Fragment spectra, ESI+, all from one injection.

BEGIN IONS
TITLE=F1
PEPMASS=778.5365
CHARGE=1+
86.0969 27 C5H12N+
146.9817 67 C2H5NaO4P+
184.0732 100
236.1496 5 C10H22NO5+
500.3936 13
514.4127 4
573.4875 15
595.4692 51
719.4615 21 C39H69NaO8P+ (loss of C3H9N)
778.5318 19 C42H78NNaO8P+ (precursor)
END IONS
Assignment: Composition C42H78NNaO8P+; not identified further. Likely class: Glycerophospholipids. RT 7.8 min.

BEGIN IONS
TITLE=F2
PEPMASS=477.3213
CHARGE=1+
95.0860 18 C7H11+
113.0963 28 C7H13O+
139.1117 10 C9H15O+
157.1223 11 C9H17O2+
283.1690 10
301.1796 100 C19H25O3+
329.2110 10 C21H29O3+
353.2109 9
423.2891 13 C28H39O3+ (loss of 3 H2O)
441.2999 13 C28H41O4+ (loss of 2 H2O)
END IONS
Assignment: Composition C28H45O6+; not identified further. Likely class: Steroids and steroid derivatives. RT 4.6 min.

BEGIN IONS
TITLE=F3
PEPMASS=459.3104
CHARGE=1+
113.0963 24 C7H13O+
179.1430 35 C12H19O+
301.1797 64 C19H25O3+
311.2002 28 C21H27O2+
329.2108 53 C21H29O3+
347.2214 36 C21H31O4+
357.2056 38 C22H29O4+
371.2213 80 C23H31O4+ (loss of C5H12O)
441.2997 46 C28H41O4+ (loss of H2O)
459.3101 100 C28H43O5+ (precursor)
END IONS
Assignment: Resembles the [M+H-2H2O]+ spectrum of Ecdysterone (CC(C)(O)CCC(O)C(C)(O)C1CCC2(O)C3=CC(=O)C4CC(O)C(O)CC4(C)C3CCC12C, m/z 445.2949); the precursor differs by +CH2. That gives C28H43O5+. Treat the relationship as a lead only. RT 4.6 min.

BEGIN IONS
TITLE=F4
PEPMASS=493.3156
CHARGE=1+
129.0910 26 C7H13O2+
155.1065 10 C9H15O2+
249.1479 14 C15H21O3+
283.1693 10
299.1636 8
301.1795 100 C19H25O3+
329.2104 21 C21H29O3+
439.2839 18 C28H39O4+ (loss of 3 H2O)
457.2942 38 C28H41O5+ (loss of 2 H2O)
475.3043 8 C28H43O6+ (loss of H2O)
END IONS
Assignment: Composition C28H45O7+; not identified further. Likely class: Steroids and steroid derivatives. RT 4.1 min.

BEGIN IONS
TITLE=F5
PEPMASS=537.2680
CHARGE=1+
193.1200 1
205.0832 11 C10H14NaO3+
259.1659 1
269.1504 4 C16H22NaO2+
321.1826 2
339.1929 6 C20H28NaO3+
357.2033 31 C20H30NaO4+
367.1338 3
375.2137 95 C20H32NaO5+
537.2667 100 C26H42NaO10+ (precursor)
END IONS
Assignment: Likely formula C26H42O10 ([M+Na]+, ion C26H42NaO10+). Likely class: Prenol lipids. RT 5.4 min.

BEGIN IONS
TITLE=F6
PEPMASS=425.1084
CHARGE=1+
81.0340 3
109.0289 10 C6H5O2+
127.0391 5 C6H7O3+
145.0284 11 C9H5O2+
177.0545 100 C10H9O3+
195.0654 3
321.0970 3
337.1155 2
337.1541 2
425.1075 5 C19H21O11+ (precursor)
END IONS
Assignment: Composition C19H21O11+; not identified further. RT 5.6 min.

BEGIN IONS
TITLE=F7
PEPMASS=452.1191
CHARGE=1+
123.0440 5 C7H7O2+
151.0389 13 C8H7O3+
181.0492 15 C9H9O4+
271.0598 13 C15H11O5+
285.0753 39 C16H13O5+
313.0704 59 C17H13O6+
331.0815 15 C17H15O7+
337.0778 9 C12H17O11+
373.0919 24 C19H17O8+ (loss of CH5NO3)
417.0813 100 C20H17O10+ (loss of H2O + NH3)
END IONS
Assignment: Likely formula C20H18O11 ([M+NH4]+, ion C20H22NO11+). RT 5.0 min.

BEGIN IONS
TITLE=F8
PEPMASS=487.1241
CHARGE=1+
123.0442 20 C7H7O2+
133.0283 3
151.0389 13 C8H7O3+
163.0389 100 C9H7O3+
217.2735 2
295.0597 7 C17H11O5+
313.0706 48 C17H13O6+
337.0677 4
337.1048 3
409.2988 3
END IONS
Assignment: Composition C24H23O11+; not identified further. RT 5.0 min.

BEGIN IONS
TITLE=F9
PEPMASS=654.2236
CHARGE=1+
145.0500 2
163.0388 100 C9H7O3+
277.0690 2
295.0805 11 C14H15O7+
325.0918 5 C15H17O8+
337.1012 2
337.1373 3
337.2635 2
457.1335 35 C20H25O12+
521.3979 2
END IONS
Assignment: Likely formula C26H36O18 ([M+NH4]+, ion C26H40NO18+). RT 3.0 min.

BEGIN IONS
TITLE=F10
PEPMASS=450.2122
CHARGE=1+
119.0493 16 C8H7O+
149.0596 13 C9H9O2+
151.0753 24 C9H11O2+
167.0702 21 C9H11O3+
177.0545 22 C10H9O3+
179.0702 29 C10H11O3+
181.0859 17 C10H13O3+
191.0702 17 C11H11O3+
205.0858 35 C12H13O3+
209.0807 100 C11H13O4+
END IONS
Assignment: Composition C23H32NO8+; not identified further. RT 3.9 min.

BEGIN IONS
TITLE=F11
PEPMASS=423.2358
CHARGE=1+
187.1534 2
201.0368 28 C6H10NaO6+
203.0522 27 C6H12NaO6+
245.1871 6 C15H26NaO+
325.0083 2
337.1340 3
337.1710 5
337.2330 3
337.3284 3
423.2351 100 C21H36NaO7+ (precursor)
END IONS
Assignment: Likely formula C21H36O7 ([M+Na]+, ion C21H36NaO7+). RT 5.7 min.

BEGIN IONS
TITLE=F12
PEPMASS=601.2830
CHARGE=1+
148.8685 2
161.9933 2
337.0703 2
348.3365 3
348.6751 2
353.1560 26 C16H26NaO7+
363.0898 4 C12H20NaO11+
421.2195 7 C21H34NaO7+
423.2345 27 C21H36NaO7+
601.2820 100 C27H46NaO13+ (precursor)
END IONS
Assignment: Likely formula C27H46O13 ([M+Na]+, ion C27H46NaO13+). Likely class: Prenol lipids. RT 4.4 min.

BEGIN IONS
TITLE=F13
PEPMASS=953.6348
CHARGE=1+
113.0963 18 C7H13O+
139.1117 13 C9H15O+
157.1223 22 C9H17O2+
301.1795 100 C19H25O3+
303.1953 24 C19H27O3+
329.2110 11 C21H29O3+
423.2890 19 C28H39O3+
441.2997 48 C28H41O4+
459.3102 12 C28H43O5+
477.3208 33 C28H45O6+
END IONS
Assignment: Composition C56H89O12+; not identified further. Likely class: Steroids and steroid derivatives. RT 4.6 min.

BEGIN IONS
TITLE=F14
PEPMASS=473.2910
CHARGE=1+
171.1016 34 C9H15O3+
283.1689 24 C19H23O2+
285.1847 17 C19H25O2+
299.1642 33 C19H23O3+
301.1797 60 C19H25O3+
303.1952 96 C19H27O3+
409.2741 12 C27H37O3+ (loss of CH2O2 + H2O)
437.2676 29 C28H37O4+ (loss of 2 H2O)
455.2791 66 C28H39O5+ (loss of H2O)
473.2895 100 C28H41O6+ (precursor)
END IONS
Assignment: Composition C28H41O6+; not identified further. Likely class: Steroids and steroid derivatives. RT 5.4 min.

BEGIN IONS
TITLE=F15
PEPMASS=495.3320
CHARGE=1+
95.0860 100 C7H11+
113.0962 38 C7H13O+
189.0905 30 C12H13O2+
231.1384 31 C15H19O2+
281.1536 35
299.1643 88
311.2002 62
423.2874 58
441.2995 80 C28H41O4+ (loss of 3 H2O)
459.3096 46 C28H43O5+ (loss of 2 H2O)
END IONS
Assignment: Composition C28H47O7+; not identified further. Likely class: Steroids and steroid derivatives. RT 5.4 min.
Structure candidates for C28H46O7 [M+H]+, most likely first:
- Makisteron-A, CC(CC(O)C(C)(O)C1CCC2(O)C3=CC(=O)C4CC(O)C(O)CC4(C)C3CCC12C)C(C)(C)O (0.14)
- CC(CC(C)(C)O)C(O)C(C)(O)C1CCC2(O)C3=CC(=O)C4CC(O)C(O)CC4(C)C3CCC12C (0.05)
- CC(C)C(C)CC(O)C(C)(O)C1CCC2(O)C3=CC(=O)C4CC(O)C(O)CC4(C)C3C(O)CC12C (0.05)
- something else (0.76)

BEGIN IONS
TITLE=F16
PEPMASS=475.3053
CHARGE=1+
113.0964 5 C7H13O+
245.1536 6 C16H21O2+
247.1325 9 C15H19O3+
309.1846 20
327.1953 36 C21H27O3+
345.2060 28 C21H29O4+
363.2163 35 C21H31O5+
439.2847 5 C28H39O4+ (loss of 2 H2O)
457.2948 24 C28H41O5+ (loss of H2O)
475.3054 100 C28H43O6+ (precursor)
END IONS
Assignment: Composition C28H43O6+; not identified further. Likely class: Steroids and steroid derivatives. RT 4.7 min.

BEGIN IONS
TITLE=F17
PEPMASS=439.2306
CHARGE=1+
87.0436 1
191.1043 12 C10H16NaO2+
201.0371 5 C6H10NaO6+
203.0524 28 C6H12NaO6+
259.1671 8 C15H24NaO2+
261.1823 15 C15H26NaO2+
337.0691 1
337.1077 2
414.8251 1
439.2300 100 C21H36NaO8+ (precursor)
END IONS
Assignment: Likely formula C21H36O8 ([M+Na]+, ion C21H36NaO8+). Likely class: Prenol lipids. RT 5.0 min.

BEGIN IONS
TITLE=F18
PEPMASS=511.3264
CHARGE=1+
127.0756 23 C7H11O2+
249.1483 38 C15H21O3+
301.1787 19
331.2260 21 C21H31O3+
371.2205 35
373.2368 18
399.2535 33 C25H35O4+
439.2841 49 C28H39O4+ (loss of H8O4)
457.2942 100 C28H41O5+ (loss of 3 H2O)
475.3052 27 C28H43O6+ (loss of 2 H2O)
END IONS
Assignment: [M+H]+ of C28H46O8; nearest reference CC(CC(O)C(C)(O)C1CCC2(O)C3=CC(=O)C4CC(O)C(O)CC4(C)C3CCC12C)C(C)(O)CO, or a close isomer. Could also be CC(CC(O)C(C)(O)C1CCC2(O)C3=C(CCC12C)C1(C)CC(O)C(O)CC1C(=O)C3)C(C)(O)CO. Compound class: Steroids and steroid derivatives. RT 4.2 min.

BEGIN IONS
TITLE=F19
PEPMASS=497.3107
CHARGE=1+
99.0808 38 C6H11O+
125.0962 58 C8H13O+
143.1066 35 C8H15O2+
281.1533 28
351.1951 54
369.2058 41
407.2579 48 C27H35O3+ (loss of H10O5)
425.2682 89 C27H37O4+ (loss of H8O4)
443.2788 67 C27H39O5+ (loss of 3 H2O)
497.3105 100 C27H45O8+ (precursor)
END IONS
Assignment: Likely formula C27H44O8 ([M+H]+, ion C27H45O8+). Likely class: Steroids and steroid derivatives. RT 4.4 min.
Structure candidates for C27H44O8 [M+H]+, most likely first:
- Turkesterone, CC(C)(O)CCC(O)C(C)(O)C1CCC2(O)C3=CC(=O)C4CC(O)C(O)CC4(C)C3C(O)CC12C (0.10)
- CC(C)(O)CCC(O)C(C)(O)C1CCC2(O)C3=CC(=O)C4(O)CC(O)C(O)CC4(C)C3CCC12C (0.06)
- something else (0.84)

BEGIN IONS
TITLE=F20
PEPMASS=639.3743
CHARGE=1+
95.0863 13 C7H11+
113.0963 59 C7H13O+
141.1281 7 C9H17O+
157.1231 6 C9H17O2+
283.1704 11 C19H23O2+
299.1646 10 C19H23O3+
301.1794 100 C19H25O3+
329.2101 22 C21H29O3+
441.2986 40 C28H41O4+
459.3121 25 C28H43O5+
END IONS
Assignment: Composition C34H55O11+; not identified further. Likely class: Steroids and steroid derivatives. RT 4.5 min.

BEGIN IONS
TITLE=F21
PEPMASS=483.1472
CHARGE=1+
74.0734 1
98.0967 1
155.9222 1
175.0370 2 C8H8NaO3+
185.0419 1 C6H10NaO5+
331.0605 1
331.0996 18 C12H20NaO9+
337.0891 4 C14H18NaO8+
353.7335 1
483.1468 100 C20H28NaO12+ (precursor)
END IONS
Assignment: Likely formula C20H28O12 ([M+Na]+, ion C20H28NaO12+). Likely class: Organooxygen compounds. RT 4.1 min.
Structure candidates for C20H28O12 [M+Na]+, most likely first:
- Methyl salicylate O-[rhamnosyl-(1->6)-glucoside], COC(=O)c1ccccc1OC1OC(COC2OC(C)C(O)C(O)C2O)C(O)C(O)C1O (0.43)
- something else (0.57)

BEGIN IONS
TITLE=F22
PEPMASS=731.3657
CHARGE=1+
129.1388 6 C7H17N2+
177.0548 56 C10H9O3+
233.1280 17 C13H17N2O2+
234.1122 68 C13H16NO3+
305.1857 93 C17H25N2O3+
481.2307 4 C22H33N4O8+
508.1577 4
537.3074 22
555.3179 53 C30H43N4O6+
731.3646 100 C40H51N4O9+ (precursor)
END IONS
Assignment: Likely formula C40H50N4O9 ([M+H]+, ion C40H51N4O9+). Likely class: Cinnamic acids and derivatives. RT 5.0 min.
Structure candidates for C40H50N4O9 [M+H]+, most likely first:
- COc1cc(C=CC(=O)NCCCNCCCCN(CCCNC(=O)C=Cc2ccc(O)c(OC)c2)C(=O)C=Cc2ccc(O)c(OC)c2)ccc1O (in silico) (0.21)
- something else (0.79)

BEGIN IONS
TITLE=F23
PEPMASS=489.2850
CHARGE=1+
143.0702 24 C7H11O3+
169.0858 27 C9H13O3+
265.1583 19 C19H21O+
283.1690 71 C19H23O2+
301.1795 100 C19H25O3+
303.1957 25 C19H27O3+
329.2110 26 C21H29O3+
453.2636 31 C28H37O5+ (loss of 2 H2O)
471.2740 58 C28H39O6+ (loss of H2O)
489.2841 44 C28H41O7+ (precursor)
END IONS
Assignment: Level 3: related to the [M+H-H2O]+ ion of Cyasterone, CC1OC(=O)C(C)C1CC(O)C(C)(O)C1CCC2(O)C3=CC(=O)C4CC(O)C(O)CC4(C)C3CCC12C, with -CH2 (-14.0157 Da). That gives C28H41O7+. Treat the relationship as a lead only. RT 4.6 min.

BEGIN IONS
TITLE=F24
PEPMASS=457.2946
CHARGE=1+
83.0497 32 C5H7O+
127.0754 28 C7H11O2+
249.1470 17
265.1586 15 C19H21O+
283.1692 24 C19H23O2+
301.1793 80 C19H25O3+
331.2271 15 C21H31O3+
421.2732 22 C28H37O3+ (loss of 2 H2O)
439.2841 50 C28H39O4+ (loss of H2O)
457.2956 100 C28H41O5+ (precursor)
END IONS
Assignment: Composition C28H41O5+; not identified further. Likely class: Steroids and steroid derivatives. RT 4.2 min.

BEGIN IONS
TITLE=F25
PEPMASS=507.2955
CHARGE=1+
143.0703 28 C7H11O3+
169.0858 76 C9H13O3+
173.0959 27 C12H13O+
249.1480 41 C15H21O3+
283.1691 34 C19H23O2+
303.1953 100 C19H27O3+
329.2112 30 C21H29O3+
435.2524 31 C28H35O4+ (loss of H8O4)
453.2632 44 C28H37O5+ (loss of 3 H2O)
471.2740 53 C28H39O6+ (loss of 2 H2O)
END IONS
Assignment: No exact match. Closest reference: Cyasterone, CC1OC(=O)C(C)C1CC(O)C(C)(O)C1CCC2(O)C3=CC(=O)C4CC(O)C(O)CC4(C)C3CCC12C ([M+H]+ 521.3109), shifted by -14.0157 (-CH2). So [M+H]+ of C28H42O8. Probably one CH2 fewer (demethylated form or lower homolog); the site is not known. The link is tentative. RT 4.6 min.

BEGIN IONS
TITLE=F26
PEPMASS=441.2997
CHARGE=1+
83.0861 16 C6H11+
111.0807 34 C7H11O+
173.1325 46 C13H17+
301.1791 21 C19H25O3+
311.2003 53 C21H27O2+
329.2109 100 C21H29O3+
353.2112 19 C23H29O3+ (loss of C5H12O)
371.2217 13 C23H31O4+ (loss of C5H10)
423.2894 23 C28H39O3+ (loss of H2O)
441.2992 68 C28H41O4+ (precursor)
END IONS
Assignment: Composition C28H41O4+; not identified further. RT 4.7 min.

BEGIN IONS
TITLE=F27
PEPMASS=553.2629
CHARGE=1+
333.0782 25 C11H18NaO10+
335.0948 11 C11H20NaO10+
337.2070 11
546.1843 5
553.2610 100 C26H42NaO11+ (precursor)
END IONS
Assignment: Composition C26H42NaO11+; not identified further. RT 6.0 min.

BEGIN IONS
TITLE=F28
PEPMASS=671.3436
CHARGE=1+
147.0440 18 C9H7O2+
177.0549 9 C10H9O3+
204.1018 45 C12H14NO2+
233.1288 6 C13H17N2O2+
234.1122 17 C13H16NO3+
275.1755 49 C16H23N2O2+
305.1859 33 C17H25N2O3+
507.2969 12 C29H39N4O4+
525.3068 34 C29H41N4O5+
671.3436 100 C38H47N4O7+ (precursor)
END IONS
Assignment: Likely formula C38H46N4O7 ([M+H]+, ion C38H47N4O7+). Likely class: Cinnamic acids and derivatives. RT 4.9 min.
Structure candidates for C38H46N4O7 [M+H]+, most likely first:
- COc1cc(C=CC(=O)NCCCN(CCCCNCCCNC(=O)C=Cc2ccc(O)cc2)C(=O)C=Cc2ccc(O)cc2)ccc1O (in silico) (0.09)
- COc1cc(C=CC(=O)N(CCCCNCCCNC(=O)C=Cc2ccc(O)cc2)CCCNC(=O)C=Cc2ccc(O)cc2)ccc1O (in silico) (0.06)
- something else (0.85)

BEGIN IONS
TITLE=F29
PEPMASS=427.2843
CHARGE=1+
69.0705 45 C5H9+
97.0651 25 C6H9O+
283.1691 21 C19H23O2+
301.1797 24 C19H25O3+
313.2163 18 C21H29O2+
331.2263 34 C21H31O3+ (loss of C6H8O)
353.2110 26 C23H29O3+ (loss of C4H10O)
371.2214 18 C23H31O4+ (loss of C4H8)
409.2733 51 C27H37O3+ (loss of H2O)
427.2841 100 C27H39O4+ (precursor)
END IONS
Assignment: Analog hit: Ecdysterone | CC(C)(O)CCC(O)C(C)(O)C1CCC2(O)C3=C(CCC12C)C1(C)CC(O)C(O)CC1C(=O)C3 | [M+H-2H2O]+ | delta -18.0106 | -H2O. That gives C27H39O4+. The link is tentative. RT 4.4 min.

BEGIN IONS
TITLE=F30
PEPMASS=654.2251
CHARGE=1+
85.0291 2
145.0495 2
163.0388 100 C9H7O3+
217.0496 1
244.8292 1
277.0714 4 C14H13O6+
295.0810 10 C14H15O7+
325.0918 7 C15H17O8+
457.1335 35 C20H25O12+
488.8342 1
END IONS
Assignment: Likely formula C26H36O18 ([M+NH4]+, ion C26H40NO18+). RT 1.9 min.

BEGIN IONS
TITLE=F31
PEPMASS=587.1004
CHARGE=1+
227.0525 6 C8H12NaO6+
271.0420 19 C9H12NaO8+
337.0796 2
337.1164 3
338.0396 16 C16H11NaO7+•
339.0472 40 C16H12NaO7+
478.1049 5
501.0982 13
543.1113 29 C24H24NaO13+ (loss of CO2)
587.1003 100 C25H24NaO15+ (precursor)
END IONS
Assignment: Likely formula C25H24O15 ([M+Na]+, ion C25H24NaO15+). Likely class: Flavonoids. RT 5.0 min.
Structure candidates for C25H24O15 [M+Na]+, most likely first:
- Isorhamnetin 3-(6''-malonylglucoside), COc1cc(-c2oc3cc(O)cc(O)c3c(=O)c2OC2OC(COC(=O)CC(=O)O)C(O)C(O)C2O)ccc1O (0.23)
- COc1cc(O)c2c(=O)c(OC3OC(COC(=O)CC(=O)O)C(O)C(O)C3O)c(-c3ccc(O)c(O)c3)oc2c1 (in silico) (0.09)
- COc1ccc(-c2oc3cc(O)cc(O)c3c(=O)c2OC2OC(COC(=O)CC(=O)O)C(O)C(O)C2O)cc1O (in silico) (0.03)
- something else (0.65)

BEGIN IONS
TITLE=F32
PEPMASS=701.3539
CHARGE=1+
98.0604 29 C5H8NO+
177.0545 70 C10H9O3+
234.1122 18 C13H16NO3+
305.1856 24 C17H25N2O3+
425.1074 13
525.3075 11 C29H41N4O5+
537.3087 6 C30H41N4O5+
555.3160 13 C30H43N4O6+
569.1499 12
701.3535 100 C39H49N4O8+ (precursor)
END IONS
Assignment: Likely formula C39H48N4O8 ([M+H]+, ion C39H49N4O8+). Likely class: Cinnamic acids and derivatives. RT 4.8 min.
Structure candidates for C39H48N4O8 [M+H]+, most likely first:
- COc1cc(C=CC(=O)NCCCNCCCCN(CCCNC(=O)C=Cc2ccc(O)c(OC)c2)C(=O)C=Cc2ccc(O)cc2)ccc1O (0.48)
- something else (0.52)

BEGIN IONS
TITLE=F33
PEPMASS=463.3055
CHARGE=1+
81.0704 16 C6H9+
99.0808 31 C6H11O+
125.0962 12 C8H13O+
165.1273 10 C11H17O+
283.1690 11
301.1795 100 C19H25O3+
329.2108 11 C21H29O3+
409.2734 25 C27H37O3+ (loss of 3 H2O)
427.2840 18 C27H39O4+ (loss of 2 H2O)
445.2946 19 C27H41O5+ (loss of H2O)
END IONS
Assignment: [M+H-H2O]+, C27H44O7, CC(C)(O)CCC(O)C(C)(O)C1CCC2(O)C3=CC(=O)C4CC(O)C(O)CC4(C)C3CCC12C, Ecdysterone [level 2]. (Lipids and lipid-like molecules > Steroids and steroid derivatives). RT 4.4 min.

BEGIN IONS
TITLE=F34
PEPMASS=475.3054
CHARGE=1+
129.0912 8 C7H13O2+
249.1483 19 C15H21O3+
283.1691 7 C19H23O2+
301.1796 100 C19H25O3+
329.2097 10
371.2203 15 C23H31O4+
427.2838 8 C27H39O4+ (loss of CH4O2)
439.2847 16 C28H39O4+ (loss of 2 H2O)
457.2949 55 C28H41O5+ (loss of H2O)
475.3050 22 C28H43O6+ (precursor)
END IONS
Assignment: Composition C28H43O6+; not identified further. Likely class: Steroids and steroid derivatives. RT 4.2 min.

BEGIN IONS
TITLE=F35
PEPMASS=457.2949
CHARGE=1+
83.0861 11 C6H11+
111.0808 18 C7H11O+
189.0912 11 C12H13O2+
309.1842 37 C21H25O2+
327.1948 21 C21H27O3+
339.2326 15 C23H31O2+
345.2055 21 C21H29O4+
421.2747 33 C28H37O3+ (loss of 2 H2O)
439.2851 28 C28H39O4+ (loss of H2O)
457.2952 100 C28H41O5+ (precursor)
END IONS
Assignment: Best ion formula, uncertain: C28H41O5+. RT 4.7 min.

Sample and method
Organism: Siderasis fuscata
Mass spectrometer: Orbitrap Fusion
Study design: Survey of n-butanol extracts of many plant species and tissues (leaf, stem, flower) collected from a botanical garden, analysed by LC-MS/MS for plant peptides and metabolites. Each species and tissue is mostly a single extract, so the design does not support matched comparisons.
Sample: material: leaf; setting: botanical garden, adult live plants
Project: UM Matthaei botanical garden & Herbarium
